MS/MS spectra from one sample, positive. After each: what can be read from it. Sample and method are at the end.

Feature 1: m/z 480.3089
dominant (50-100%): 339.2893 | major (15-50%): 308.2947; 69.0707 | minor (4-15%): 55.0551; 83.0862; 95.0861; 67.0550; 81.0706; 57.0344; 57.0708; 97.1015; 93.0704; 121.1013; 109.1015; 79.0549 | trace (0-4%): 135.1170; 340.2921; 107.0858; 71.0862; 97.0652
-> Lipid: LPE 18:1 (C23H46NO7P, [M+H]+). Energy setting: 27.5.
Peak assignments: 55.0551: C4H7+ | 57.0344: C3H5O+ | 57.0708: C4H9+ | 67.0550: C5H7+ | 69.0707: C5H9+ | 79.0549: C6H7+ | 81.0706: C6H9+ | 83.0862: C6H11+ | 93.0704: C7H9+ | 95.0861: C7H11+ | 97.1015: C7H13+ | 109.1015: C8H13+ | 121.1013: C9H13+ | 308.2947: C20H38NO+ | 339.2893: C21H39O3+

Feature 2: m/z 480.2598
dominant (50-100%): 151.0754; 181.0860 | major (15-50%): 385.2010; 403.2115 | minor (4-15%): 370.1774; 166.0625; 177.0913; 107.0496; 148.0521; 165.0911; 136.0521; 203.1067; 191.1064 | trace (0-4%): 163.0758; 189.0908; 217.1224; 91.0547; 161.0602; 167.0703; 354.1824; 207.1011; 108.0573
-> C25H38NO8+; most likely C25H34O8 as [M+NH4]+. No structure assigned. Energy setting: 27.5.
Peak assignments: 107.0496: C7H7O+ | 151.0754: C9H11O2+ | 165.0911: C10H13O2+ | 177.0913: C11H13O2+ | 181.0860: C10H13O3+ | 191.1064: C12H15O2+ | 203.1067: C13H15O2+ | 370.1774: C22H26O5+• | 385.2010: C23H29O5+ | 403.2115: C23H31O6+

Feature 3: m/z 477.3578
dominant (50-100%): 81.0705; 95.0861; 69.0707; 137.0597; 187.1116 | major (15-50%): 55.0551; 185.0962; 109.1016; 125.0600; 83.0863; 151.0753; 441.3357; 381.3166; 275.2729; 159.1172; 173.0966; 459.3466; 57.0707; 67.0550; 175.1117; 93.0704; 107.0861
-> Ion formula C29H49O5+; adduct and structure open. Energy setting: 27.5.
Peak assignments: 55.0551: C4H7+ | 57.0707: C4H9+ | 67.0550: C5H7+ | 69.0707: C5H9+ | 81.0705: C6H9+ | 83.0863: C6H11+ | 93.0704: C7H9+ | 95.0861: C7H11+ | 107.0861: C8H11+ | 109.1016: C8H13+ | 125.0600: C7H9O2+ | 137.0597: C8H9O2+ | 151.0753: C9H11O2+ | 159.1172: C12H15+ | 173.0966: C12H13O+ | 175.1117: C12H15O+ | 185.0962: C13H13O+ | 187.1116: C13H15O+ | 275.2729: C20H35+ | 381.3166: C27H41O+ | 441.3357: C29H45O3+ | 459.3466: C29H47O4+

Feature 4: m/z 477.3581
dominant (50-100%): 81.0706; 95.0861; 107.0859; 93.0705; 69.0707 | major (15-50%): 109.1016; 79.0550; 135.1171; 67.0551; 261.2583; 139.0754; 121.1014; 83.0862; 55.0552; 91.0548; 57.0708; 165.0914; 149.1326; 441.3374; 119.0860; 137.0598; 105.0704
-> Ion formula C29H49O5+; adduct and structure open. Energy setting: 27.5.
Peak assignments: 55.0552: C4H7+ | 57.0708: C4H9+ | 67.0551: C5H7+ | 69.0707: C5H9+ | 79.0550: C6H7+ | 81.0706: C6H9+ | 83.0862: C6H11+ | 91.0548: C7H7+ | 93.0705: C7H9+ | 95.0861: C7H11+ | 105.0704: C8H9+ | 107.0859: C8H11+ | 109.1016: C8H13+ | 119.0860: C9H11+ | 121.1014: C9H13+ | 135.1171: C10H15+ | 137.0598: C8H9O2+ | 139.0754: C8H11O2+ | 149.1326: C11H17+ | 165.0914: C10H13O2+ | 261.2583: C19H33+ | 441.3374: C29H45O3+

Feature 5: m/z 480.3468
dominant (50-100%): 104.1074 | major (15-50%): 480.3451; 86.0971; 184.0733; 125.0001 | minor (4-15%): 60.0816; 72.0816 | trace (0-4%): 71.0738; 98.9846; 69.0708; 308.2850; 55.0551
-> Ion formula C24H51NO6P+; adduct and structure open. Energy setting: 27.5.
Peak assignments: 60.0816: C3H10N+ | 72.0816: C4H10N+ | 86.0971: C5H12N+ | 104.1074: C5H14NO+ | 125.0001: C2H6O4P+ | 184.0733: C5H15NO4P+ | 480.3451: C24H51NO6P+ precursor

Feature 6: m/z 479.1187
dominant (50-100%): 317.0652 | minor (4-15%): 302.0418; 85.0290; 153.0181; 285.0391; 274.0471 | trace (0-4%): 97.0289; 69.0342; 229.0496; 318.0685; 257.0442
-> [M+H]+ of Isorhamnetin-3-O-glucoside (C22H22O12); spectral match. COc1cc(-c2oc3cc(O)cc(O)c3c(=O)c2OC2OC(CO)C(O)C(O)C2O)ccc1O Regioisomers cannot be ruled out by MS2. Energy setting: 27.5.
Peak assignments: 69.0342: C4H5O+ | 85.0290: C4H5O2+ | 97.0289: C5H5O2+ | 153.0181: C7H5O4+ | 229.0496: C13H9O4+ | 257.0442: C14H9O5+ | 285.0391: C15H9O6+ | 302.0418: C15H10O7+• | 317.0652: C16H13O7+

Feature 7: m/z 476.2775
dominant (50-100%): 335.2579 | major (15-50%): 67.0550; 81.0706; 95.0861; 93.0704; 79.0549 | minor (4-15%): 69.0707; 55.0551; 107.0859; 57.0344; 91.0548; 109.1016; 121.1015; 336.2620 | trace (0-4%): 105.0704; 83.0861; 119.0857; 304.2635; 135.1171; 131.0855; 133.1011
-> LPE 18:3, C23H42NO7P, [M+H]+; lysophosphatidylethanolamine by its class-specific fragments. The chain is known only by its carbons and double bonds. Energy setting: 27.5.
Peak assignments: 55.0551: C4H7+ | 57.0344: C3H5O+ | 67.0550: C5H7+ | 69.0707: C5H9+ | 79.0549: C6H7+ | 81.0706: C6H9+ | 91.0548: C7H7+ | 93.0704: C7H9+ | 95.0861: C7H11+ | 107.0859: C8H11+ | 109.1016: C8H13+ | 121.1015: C9H13+ | 335.2579: C21H35O3+

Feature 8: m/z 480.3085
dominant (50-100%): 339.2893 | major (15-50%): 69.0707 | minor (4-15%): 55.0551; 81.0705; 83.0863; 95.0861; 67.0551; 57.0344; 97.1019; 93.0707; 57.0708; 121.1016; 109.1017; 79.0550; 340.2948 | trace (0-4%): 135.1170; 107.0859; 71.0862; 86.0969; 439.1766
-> Fragments are those of a lysophosphatidylethanolamine. Mass fits LPE 18:1, C23H46NO7P, as [M+H]+. Energy setting: 27.5.
Peak assignments: 55.0551: C4H7+ | 57.0344: C3H5O+ | 57.0708: C4H9+ | 67.0551: C5H7+ | 69.0707: C5H9+ | 79.0550: C6H7+ | 81.0705: C6H9+ | 83.0863: C6H11+ | 93.0707: C7H9+ | 95.0861: C7H11+ | 97.1019: C7H13+ | 109.1017: C8H13+ | 121.1016: C9H13+ | 339.2893: C21H39O3+

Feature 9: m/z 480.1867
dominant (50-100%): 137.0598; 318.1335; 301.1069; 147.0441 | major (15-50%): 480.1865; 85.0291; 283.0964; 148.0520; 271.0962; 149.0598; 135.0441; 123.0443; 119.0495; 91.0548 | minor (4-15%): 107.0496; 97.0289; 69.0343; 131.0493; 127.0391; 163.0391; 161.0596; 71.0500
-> Ion formula C23H30NO10+; adduct and structure open. Energy setting: 27.5.
Peak assignments: 69.0343: C4H5O+ | 71.0500: C4H7O+ | 85.0291: C4H5O2+ | 91.0548: C7H7+ | 97.0289: C5H5O2+ | 107.0496: C7H7O+ | 119.0495: C8H7O+ | 123.0443: C7H7O2+ | 127.0391: C6H7O3+ | 131.0493: C9H7O+ | 135.0441: C8H7O2+ | 137.0598: C8H9O2+ | 147.0441: C9H7O2+ | 148.0520: C9H8O2+• | 149.0598: C9H9O2+ | 161.0596: C10H9O2+ | 163.0391: C9H7O3+ | 271.0962: C16H15O4+ | 283.0964: C17H15O4+ | 301.1069: C17H17O5+ | 318.1335: C17H20NO5+ | 480.1865: C23H30NO10+ precursor

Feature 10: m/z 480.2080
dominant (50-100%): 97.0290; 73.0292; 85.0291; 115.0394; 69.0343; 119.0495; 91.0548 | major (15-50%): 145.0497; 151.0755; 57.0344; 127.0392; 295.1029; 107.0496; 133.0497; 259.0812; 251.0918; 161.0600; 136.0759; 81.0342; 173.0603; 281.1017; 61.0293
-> C20H34NO12+; most likely C20H30O12 as [M+NH4]+. No structure assigned. Energy setting: 27.5.
Peak assignments: 57.0344: C3H5O+ | 61.0293: C2H5O2+ | 69.0343: C4H5O+ | 73.0292: C3H5O2+ | 81.0342: C5H5O+ | 85.0291: C4H5O2+ | 91.0548: C7H7+ | 97.0290: C5H5O2+ | 107.0496: C7H7O+ | 115.0394: C5H7O3+ | 119.0495: C8H7O+ | 127.0392: C6H7O3+ | 133.0497: C5H9O4+ | 145.0497: C6H9O4+ | 151.0755: C9H11O2+ | 161.0600: C10H9O2+ | 173.0603: C11H9O2+ | 251.0918: C13H15O5+ | 259.0812: C11H15O7+ | 295.1029: C11H19O9+
Structure candidates for C20H30O12 [M+NH4]+, most likely first: COC(COC1OC(COC2OCC(O)C(O)C2O)C(O)C(O)C1O)c1ccc(O)cc1 (in silico) (0.13) | other (0.87)

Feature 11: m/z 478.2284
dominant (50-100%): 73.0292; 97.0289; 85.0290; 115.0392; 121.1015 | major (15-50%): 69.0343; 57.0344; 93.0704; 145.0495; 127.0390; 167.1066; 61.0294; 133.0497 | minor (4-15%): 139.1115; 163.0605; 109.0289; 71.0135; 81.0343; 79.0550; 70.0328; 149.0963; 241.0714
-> C21H36NO11+; most likely C21H32O11 as [M+NH4]+. No structure assigned. Energy setting: 27.5.
Peak assignments: 57.0344: C3H5O+ | 61.0294: C2H5O2+ | 69.0343: C4H5O+ | 71.0135: C3H3O2+ | 73.0292: C3H5O2+ | 79.0550: C6H7+ | 81.0343: C5H5O+ | 85.0290: C4H5O2+ | 93.0704: C7H9+ | 97.0289: C5H5O2+ | 109.0289: C6H5O2+ | 115.0392: C5H7O3+ | 121.1015: C9H13+ | 127.0390: C6H7O3+ | 133.0497: C5H9O4+ | 139.1115: C9H15O+ | 145.0495: C6H9O4+ | 149.0963: C10H13O+ | 163.0605: C6H11O5+ | 167.1066: C10H15O2+ | 241.0714: C11H13O6+
Structure candidates for C21H32O11 [M+NH4]+, most likely first: CC1(C)C2CC=C(C(=O)OC3OC(COC4OCC(O)C(O)C4O)C(O)C(O)C3O)C1C2 (0.21) | C=C(C)C1CC=C(C(=O)OC2OC(COC3OCC(O)C(O)C3O)C(O)C(O)C2O)CC1 (0.09) | other (0.70)

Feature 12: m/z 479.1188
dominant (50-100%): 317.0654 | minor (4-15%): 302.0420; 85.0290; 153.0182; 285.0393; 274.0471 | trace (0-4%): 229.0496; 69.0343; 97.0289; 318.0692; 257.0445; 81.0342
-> [M+H]+ of Isorhamnetin-3-O-glucoside (C22H22O12); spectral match. COc1cc(-c2oc3cc(O)cc(O)c3c(=O)c2OC2OC(CO)C(O)C(O)C2O)ccc1O A positional isomer or stereoisomer could give the same spectrum. Energy setting: 27.5.
Peak assignments: 69.0343: C4H5O+ | 81.0342: C5H5O+ | 85.0290: C4H5O2+ | 97.0289: C5H5O2+ | 153.0182: C7H5O4+ | 229.0496: C13H9O4+ | 257.0445: C14H9O5+ | 285.0393: C15H9O6+ | 302.0420: C15H10O7+• | 317.0654: C16H13O7+

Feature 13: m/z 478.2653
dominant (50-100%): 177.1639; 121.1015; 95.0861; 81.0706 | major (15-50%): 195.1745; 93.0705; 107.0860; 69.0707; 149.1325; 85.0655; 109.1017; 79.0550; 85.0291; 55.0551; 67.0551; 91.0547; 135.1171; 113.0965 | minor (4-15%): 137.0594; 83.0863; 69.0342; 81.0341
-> C22H40NO10+; most likely C22H36O10 as [M+NH4]+. No structure assigned. Energy setting: 27.5.
Peak assignments: 55.0551: C4H7+ | 67.0551: C5H7+ | 69.0342: C4H5O+ | 69.0707: C5H9+ | 79.0550: C6H7+ | 81.0341: C5H5O+ | 81.0706: C6H9+ | 83.0863: C6H11+ | 85.0291: C4H5O2+ | 85.0655: C5H9O+ | 91.0547: C7H7+ | 93.0705: C7H9+ | 95.0861: C7H11+ | 107.0860: C8H11+ | 109.1017: C8H13+ | 113.0965: C7H13O+ | 121.1015: C9H13+ | 135.1171: C10H15+ | 137.0594: C8H9O2+ | 149.1325: C11H17+ | 177.1639: C13H21+ | 195.1745: C13H23O+

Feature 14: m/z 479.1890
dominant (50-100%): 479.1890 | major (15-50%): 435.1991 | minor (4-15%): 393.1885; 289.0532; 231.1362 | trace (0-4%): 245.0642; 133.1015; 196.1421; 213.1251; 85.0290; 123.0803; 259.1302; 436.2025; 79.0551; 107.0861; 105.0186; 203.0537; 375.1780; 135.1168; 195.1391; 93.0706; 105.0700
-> C22H32NaO10+; most likely C22H32O10 as [M+Na]+. No structure assigned. Energy setting: 27.5.
Peak assignments: 79.0551: C6H7+ | 85.0290: C4H5O2+ | 105.0186: C3H5O4+ | 107.0861: C8H11+ | 123.0803: C8H11O+ | 133.1015: C10H13+ | 203.0537: C6H12NaO6+ | 213.1251: C13H18NaO+ | 231.1362: C13H20NaO2+ | 245.0642: C8H14NaO7+ | 259.1302: C14H20NaO3+ | 289.0532: C9H14NaO9+ | 375.1780: C19H28NaO6+ | 393.1885: C19H30NaO7+ | 435.1991: C21H32NaO8+ | 479.1890: C22H32NaO10+ precursor
Structure candidates for C22H32O10 [M+Na]+, most likely first: CC1=CC(=O)CC(C)(C)C1C=CC(C)OC1OC(COC(=O)CC(=O)O)C(O)C(O)C1O (in silico) (0.10) | other (0.90)

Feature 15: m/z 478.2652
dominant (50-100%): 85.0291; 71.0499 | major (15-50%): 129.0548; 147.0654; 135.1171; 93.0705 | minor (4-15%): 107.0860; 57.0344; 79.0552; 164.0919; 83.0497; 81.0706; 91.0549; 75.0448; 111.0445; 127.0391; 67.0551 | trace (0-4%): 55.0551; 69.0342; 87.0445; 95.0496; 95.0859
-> C22H40NO10+; most likely C22H36O10 as [M+NH4]+. No structure assigned. Likely class: Prenol lipids. Energy setting: 27.5.
Peak assignments: 57.0344: C3H5O+ | 67.0551: C5H7+ | 71.0499: C4H7O+ | 75.0448: C3H7O2+ | 79.0552: C6H7+ | 81.0706: C6H9+ | 83.0497: C5H7O+ | 85.0291: C4H5O2+ | 91.0549: C7H7+ | 93.0705: C7H9+ | 107.0860: C8H11+ | 111.0445: C6H7O2+ | 127.0391: C6H7O3+ | 129.0548: C6H9O3+ | 135.1171: C10H15+ | 147.0654: C6H11O4+ | 164.0919: C6H14NO4+
Structure candidates for C22H36O10 [M+NH4]+, most likely first: CC1OC(OCC2OC(OCC3=CCC4CC3C4(C)C)C(O)C(O)C2O)C(O)C(O)C1O (in silico) (0.12) | C=C1C(OC2OC(COC3OC(C)C(O)C(O)C3O)C(O)C(O)C2O)CC2CC1C2(C)C (0.10) | other (0.78)

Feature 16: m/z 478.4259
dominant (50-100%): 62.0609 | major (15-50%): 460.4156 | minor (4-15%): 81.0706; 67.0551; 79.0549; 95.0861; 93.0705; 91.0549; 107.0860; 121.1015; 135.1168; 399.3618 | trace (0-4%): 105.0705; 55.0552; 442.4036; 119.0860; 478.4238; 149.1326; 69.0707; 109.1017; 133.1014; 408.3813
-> C30H56NO3+; most likely C30H55NO3 as [M+H]+. No structure assigned. Energy setting: 27.5.
Peak assignments: 62.0609: C2H8NO+ | 67.0551: C5H7+ | 79.0549: C6H7+ | 81.0706: C6H9+ | 91.0549: C7H7+ | 93.0705: C7H9+ | 95.0861: C7H11+ | 107.0860: C8H11+ | 121.1015: C9H13+ | 135.1168: C10H15+ | 399.3618: C28H47O+ | 460.4156: C30H54NO2+ | 478.4238: C30H56NO3+ precursor

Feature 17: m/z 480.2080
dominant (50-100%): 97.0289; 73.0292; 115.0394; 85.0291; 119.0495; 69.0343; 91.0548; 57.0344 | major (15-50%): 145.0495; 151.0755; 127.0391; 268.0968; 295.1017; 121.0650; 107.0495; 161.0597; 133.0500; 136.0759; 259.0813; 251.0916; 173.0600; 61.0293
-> C20H34NO12+; most likely C20H30O12 as [M+NH4]+. No structure assigned. Energy setting: 27.5.
Peak assignments: 57.0344: C3H5O+ | 61.0293: C2H5O2+ | 69.0343: C4H5O+ | 73.0292: C3H5O2+ | 85.0291: C4H5O2+ | 91.0548: C7H7+ | 97.0289: C5H5O2+ | 107.0495: C7H7O+ | 115.0394: C5H7O3+ | 119.0495: C8H7O+ | 121.0650: C8H9O+ | 127.0391: C6H7O3+ | 133.0500: C5H9O4+ | 145.0495: C6H9O4+ | 151.0755: C9H11O2+ | 161.0597: C10H9O2+ | 173.0600: C11H9O2+ | 251.0916: C13H15O5+ | 259.0813: C11H15O7+
Structure candidates for C20H30O12 [M+NH4]+, most likely first: COC(COC1OC(COC2OCC(O)C(O)C2O)C(O)C(O)C1O)c1ccc(O)cc1 (in silico) (0.13) | other (0.87)

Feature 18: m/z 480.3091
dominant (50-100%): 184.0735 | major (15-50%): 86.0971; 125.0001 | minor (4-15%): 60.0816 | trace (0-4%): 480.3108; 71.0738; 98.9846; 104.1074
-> LPC 15:1, C23H46NO7P, [M+H]+; lysophosphatidylcholine by its class-specific fragments. The chain is known only by its carbons and double bonds. Energy setting: 27.5.
Peak assignments: 60.0816: C3H10N+ | 86.0971: C5H12N+ | 125.0001: C2H6O4P+ | 184.0735: C5H15NO4P+ | 480.3108: C23H47NO7P+ precursor

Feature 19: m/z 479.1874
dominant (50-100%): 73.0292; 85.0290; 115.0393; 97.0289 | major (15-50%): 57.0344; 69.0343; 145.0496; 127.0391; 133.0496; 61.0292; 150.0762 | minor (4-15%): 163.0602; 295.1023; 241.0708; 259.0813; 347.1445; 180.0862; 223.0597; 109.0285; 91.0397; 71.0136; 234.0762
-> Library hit: Thalictricoside; C19H27NO12; [M+NH4]+; C1(O)C(OCC2OC(Oc3ccc(CC[N+](=O)[O-])cc3)C(O)C(O)C2O)OCC(O)C1O. No standard was run, so an isomer is possible. Energy setting: 27.5.
Peak assignments: 57.0344: C3H5O+ | 61.0292: C2H5O2+ | 69.0343: C4H5O+ | 71.0136: C3H3O2+ | 73.0292: C3H5O2+ | 85.0290: C4H5O2+ | 91.0397: C3H7O3+ | 97.0289: C5H5O2+ | 109.0285: C6H5O2+ | 115.0393: C5H7O3+ | 127.0391: C6H7O3+ | 133.0496: C5H9O4+ | 145.0496: C6H9O4+ | 150.0762: C5H12NO4+ | 163.0602: C6H11O5+ | 180.0862: C6H14NO5+ | 234.0762: C12H12NO4+ | 241.0708: C11H13O6+

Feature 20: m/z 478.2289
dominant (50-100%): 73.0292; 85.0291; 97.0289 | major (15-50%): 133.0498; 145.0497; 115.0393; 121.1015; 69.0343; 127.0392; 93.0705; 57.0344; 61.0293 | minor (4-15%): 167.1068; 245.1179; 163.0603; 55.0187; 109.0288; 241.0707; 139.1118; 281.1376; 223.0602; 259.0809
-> C21H36NO11+; most likely C21H32O11 as [M+NH4]+. No structure assigned. Energy setting: 27.5.
Peak assignments: 55.0187: C3H3O+ | 57.0344: C3H5O+ | 61.0293: C2H5O2+ | 69.0343: C4H5O+ | 73.0292: C3H5O2+ | 85.0291: C4H5O2+ | 93.0705: C7H9+ | 97.0289: C5H5O2+ | 109.0288: C6H5O2+ | 115.0393: C5H7O3+ | 121.1015: C9H13+ | 127.0392: C6H7O3+ | 133.0498: C5H9O4+ | 139.1118: C9H15O+ | 145.0497: C6H9O4+ | 163.0603: C6H11O5+ | 167.1068: C10H15O2+ | 223.0602: C11H11O5+ | 241.0707: C11H13O6+ | 245.1179: C15H17O3+ | 259.0809: C11H15O7+
Structure candidates for C21H32O11 [M+NH4]+, most likely first: CC1(C)C2CC=C(C(=O)OC3OC(COC4OCC(O)C(O)C4O)C(O)C(O)C3O)C1C2 (0.21) | C=C(C)C1CC=C(C(=O)OC2OC(COC3OCC(O)C(O)C3O)C(O)C(O)C2O)CC1 (0.09) | other (0.70)

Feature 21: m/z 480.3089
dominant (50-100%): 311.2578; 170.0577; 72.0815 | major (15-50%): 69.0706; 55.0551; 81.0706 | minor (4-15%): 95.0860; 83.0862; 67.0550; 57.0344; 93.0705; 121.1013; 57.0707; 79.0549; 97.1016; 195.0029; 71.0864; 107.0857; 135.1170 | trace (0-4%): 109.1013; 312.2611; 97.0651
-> C23H47NO7P+; most likely C23H46NO7P as [M+H]+. No structure assigned. Energy setting: 27.5.
Peak assignments: 55.0551: C4H7+ | 57.0344: C3H5O+ | 57.0707: C4H9+ | 67.0550: C5H7+ | 69.0706: C5H9+ | 71.0864: C5H11+ | 72.0815: C4H10N+ | 79.0549: C6H7+ | 81.0706: C6H9+ | 83.0862: C6H11+ | 93.0705: C7H9+ | 95.0860: C7H11+ | 97.1016: C7H13+ | 107.0857: C8H11+ | 121.1013: C9H13+ | 135.1170: C10H15+ | 170.0577: C4H13NO4P+ | 311.2578: C19H35O3+

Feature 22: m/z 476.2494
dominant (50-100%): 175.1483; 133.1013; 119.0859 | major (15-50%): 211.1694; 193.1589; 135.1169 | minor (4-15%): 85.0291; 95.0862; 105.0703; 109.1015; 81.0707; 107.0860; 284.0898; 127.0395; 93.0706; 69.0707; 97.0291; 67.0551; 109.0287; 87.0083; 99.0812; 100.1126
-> C22H38NO10+; most likely C22H34O10 as [M+NH4]+. No structure assigned. Energy setting: 27.5.
Peak assignments: 67.0551: C5H7+ | 69.0707: C5H9+ | 81.0707: C6H9+ | 85.0291: C4H5O2+ | 87.0083: C3H3O3+ | 93.0706: C7H9+ | 95.0862: C7H11+ | 97.0291: C5H5O2+ | 99.0812: C6H11O+ | 105.0703: C8H9+ | 107.0860: C8H11+ | 109.0287: C6H5O2+ | 109.1015: C8H13+ | 119.0859: C9H11+ | 127.0395: C6H7O3+ | 133.1013: C10H13+ | 135.1169: C10H15+ | 175.1483: C13H19+ | 193.1589: C13H21O+ | 211.1694: C13H23O2+

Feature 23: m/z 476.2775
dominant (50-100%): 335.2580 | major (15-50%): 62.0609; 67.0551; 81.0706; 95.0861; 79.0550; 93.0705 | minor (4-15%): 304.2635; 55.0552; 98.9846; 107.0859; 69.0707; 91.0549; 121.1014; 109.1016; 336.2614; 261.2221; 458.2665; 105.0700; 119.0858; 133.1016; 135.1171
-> Lipid: LPE 18:3 (C23H42NO7P, [M+H]+). Double-bond position and branching are not determined. Energy setting: 27.5.
Peak assignments: 55.0552: C4H7+ | 62.0609: C2H8NO+ | 67.0551: C5H7+ | 69.0707: C5H9+ | 79.0550: C6H7+ | 81.0706: C6H9+ | 91.0549: C7H7+ | 93.0705: C7H9+ | 95.0861: C7H11+ | 98.9846: H4O4P+ | 105.0700: C8H9+ | 107.0859: C8H11+ | 109.1016: C8H13+ | 119.0858: C9H11+ | 121.1014: C9H13+ | 133.1016: C10H13+ | 135.1171: C10H15+ | 261.2221: C18H29O+ | 304.2635: C20H34NO+ | 335.2580: C21H35O3+ | 458.2665: C23H41NO6P+

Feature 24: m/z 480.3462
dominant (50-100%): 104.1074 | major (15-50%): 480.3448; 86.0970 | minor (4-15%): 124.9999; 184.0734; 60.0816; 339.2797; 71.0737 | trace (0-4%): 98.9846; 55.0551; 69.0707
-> Ion formula C24H51NO6P+; adduct and structure open. Energy setting: 27.5.
Peak assignments: 60.0816: C3H10N+ | 86.0970: C5H12N+ | 104.1074: C5H14NO+ | 124.9999: C2H6O4P+ | 184.0734: C5H15NO4P+ | 480.3448: C24H51NO6P+ precursor

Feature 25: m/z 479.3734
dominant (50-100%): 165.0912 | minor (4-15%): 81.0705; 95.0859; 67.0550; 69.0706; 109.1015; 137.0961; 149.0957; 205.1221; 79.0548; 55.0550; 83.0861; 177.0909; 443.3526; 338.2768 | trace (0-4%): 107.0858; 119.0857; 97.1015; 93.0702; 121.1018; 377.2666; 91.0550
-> C29H51O5+; most likely C29H50O5 as [M+H]+. No structure assigned. Energy setting: 27.5.
Peak assignments: 55.0550: C4H7+ | 67.0550: C5H7+ | 69.0706: C5H9+ | 79.0548: C6H7+ | 81.0705: C6H9+ | 83.0861: C6H11+ | 95.0859: C7H11+ | 109.1015: C8H13+ | 137.0961: C9H13O+ | 149.0957: C10H13O+ | 165.0912: C10H13O2+ | 177.0909: C11H13O2+ | 205.1221: C13H17O2+ | 443.3526: C29H47O3+
Structure candidates for C29H50O5 [M+H]+, most likely first: Cc1c(C)c2c(c(C)c1O)CCC(C)(CCCC(C)CCCC(C)(O)CCC(O)C(C)(C)O)O2 (0.28) | Cc1c(C)c2c(c(C)c1O)CCC(C)(CCCC(CO)CCCC(CO)CCCC(C)CO)O2 (0.11) | CCC(O)C(O)CCC(C)(O)CCCC(C)CCCC1(C)CCc2c(C)c(O)c(C)c(C)c2O1 (0.08) | other (0.53)

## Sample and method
Organism listed for the study: Sagittaria trifolia
Acquired on: Q Exactive
Project: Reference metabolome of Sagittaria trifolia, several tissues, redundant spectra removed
